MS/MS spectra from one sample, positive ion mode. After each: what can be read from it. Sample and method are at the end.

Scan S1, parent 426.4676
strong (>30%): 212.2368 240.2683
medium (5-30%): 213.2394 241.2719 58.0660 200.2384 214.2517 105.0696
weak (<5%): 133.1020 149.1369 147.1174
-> Ion formula C28H60NO+; adduct and structure open. (p = 0.99). It comes off at 7.7 min.
Assigned peaks: m/z 212.2368 C14H30N+ | m/z 214.2517 C14H32N+ | m/z 240.2683 C16H34N+

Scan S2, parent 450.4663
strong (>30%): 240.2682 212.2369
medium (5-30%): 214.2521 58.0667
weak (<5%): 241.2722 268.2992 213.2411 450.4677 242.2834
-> Ion formula probably C30H60NO+. (p = 0.72). It comes off at 10.1 min.
Assigned peaks: m/z 212.2369 C14H30N+ | m/z 214.2521 C14H32N+ | m/z 240.2682 C16H34N+ | m/z 268.2992 C18H38N+ | m/z 450.4677 precursor

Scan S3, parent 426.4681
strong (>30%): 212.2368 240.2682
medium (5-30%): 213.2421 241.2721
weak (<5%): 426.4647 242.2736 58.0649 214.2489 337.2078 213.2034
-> Ion formula C28H60NO+; adduct and structure open. (p = 0.99). It comes off at 8.2 min.
Assigned peaks: m/z 212.2368 C14H30N+ | m/z 240.2682 C16H34N+ | m/z 426.4647 precursor

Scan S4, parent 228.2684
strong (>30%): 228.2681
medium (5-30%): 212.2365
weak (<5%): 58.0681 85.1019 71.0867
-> Ion formula C15H34N+; adduct and structure open. (p = 0.99). It comes off at 9.9 min.
Assigned peaks: m/z 212.2365 C14H30N+ (loss of CH4) | m/z 228.2681 precursor

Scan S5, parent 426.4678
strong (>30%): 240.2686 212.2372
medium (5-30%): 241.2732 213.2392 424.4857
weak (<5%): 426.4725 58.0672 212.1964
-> Ion formula C28H60NO+; adduct and structure open. (p = 0.99). It comes off at 8.8 min.
Assigned peaks: m/z 212.2372 C14H30N+ | m/z 240.2686 C16H34N+

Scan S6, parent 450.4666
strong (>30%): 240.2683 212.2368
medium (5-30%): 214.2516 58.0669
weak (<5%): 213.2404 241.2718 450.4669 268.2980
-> Ion formula probably C30H60NO+. (p = 0.72). It comes off at 10.3 min.
Assigned peaks: m/z 212.2368 C14H30N+ | m/z 214.2516 C14H32N+ | m/z 240.2683 C16H34N+ | m/z 450.4669 precursor

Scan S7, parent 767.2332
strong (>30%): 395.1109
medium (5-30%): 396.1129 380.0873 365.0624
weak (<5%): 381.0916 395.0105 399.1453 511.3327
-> Ion formula C40H40NaO14+; adduct and structure open. (p = 1.00). It comes off at 6.1 min.
Assigned peaks: m/z 380.0873 C21H16O7+• | m/z 395.1109 C22H19O7+

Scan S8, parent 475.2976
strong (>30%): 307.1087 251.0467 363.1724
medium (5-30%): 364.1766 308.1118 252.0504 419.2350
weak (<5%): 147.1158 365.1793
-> C28H44O4P+; most likely C28H43O4P as [M+H]+. No structure assigned. Likely class: Organic phosphoric acids and derivatives. (p = 0.90). It comes off at 8.3 min.
Assigned peaks: m/z 147.1158 C11H15+ | m/z 251.0467 C12H12O4P+ | m/z 307.1087 C16H20O4P+
Candidates for C28H43O4P [M+H]+, with the chance of each: bis(2,4-ditert-butylphenyl) hydrogen phosphate, CC(C)(C)c1ccc(OP(=O)(O)Oc2ccc(C(C)(C)C)cc2C(C)(C)C)c(C(C)(C)C)c1 (30%) | bis(2,6-ditert-butylphenyl) hydrogen phosphate, CC(C)(C)c1cccc(C(C)(C)C)c1OP(=O)(O)Oc1c(C(C)(C)C)cccc1C(C)(C)C (7%) | CC(C)(C)CC(C)(C)c1ccc(OP(=O)(O)Oc2ccc(C(C)(C)CC(C)(C)C)cc2)cc1 (4%) | bis(3,5-ditert-butylphenyl) hydrogen phosphate, CC(C)(C)c1cc(OP(=O)(O)Oc2cc(C(C)(C)C)cc(C(C)(C)C)c2)cc(C(C)(C)C)c1 (3%) | something else (56%)

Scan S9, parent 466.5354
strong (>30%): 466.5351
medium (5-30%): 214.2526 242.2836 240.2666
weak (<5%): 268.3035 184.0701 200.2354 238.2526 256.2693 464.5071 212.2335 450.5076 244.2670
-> Ion formula C32H68N+; adduct and structure open. (p = 0.99). It comes off at 9.1 min.
Assigned peaks: m/z 214.2526 C14H32N+ | m/z 240.2666 C16H34N+ | m/z 242.2836 C16H36N+ | m/z 466.5351 precursor

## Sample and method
Source given for the study: food metagenome
MS platform: maXis
Preparation in this study: Standard ethanol extraction of liquid foods; C18 reversed-phase UHPLC on a Bruker maXis Impact, positive polarity data-dependent MS/MS.
Run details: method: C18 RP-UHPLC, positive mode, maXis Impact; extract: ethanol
Dataset: GFOP - Food - Plate8 normalLQ
Keywords: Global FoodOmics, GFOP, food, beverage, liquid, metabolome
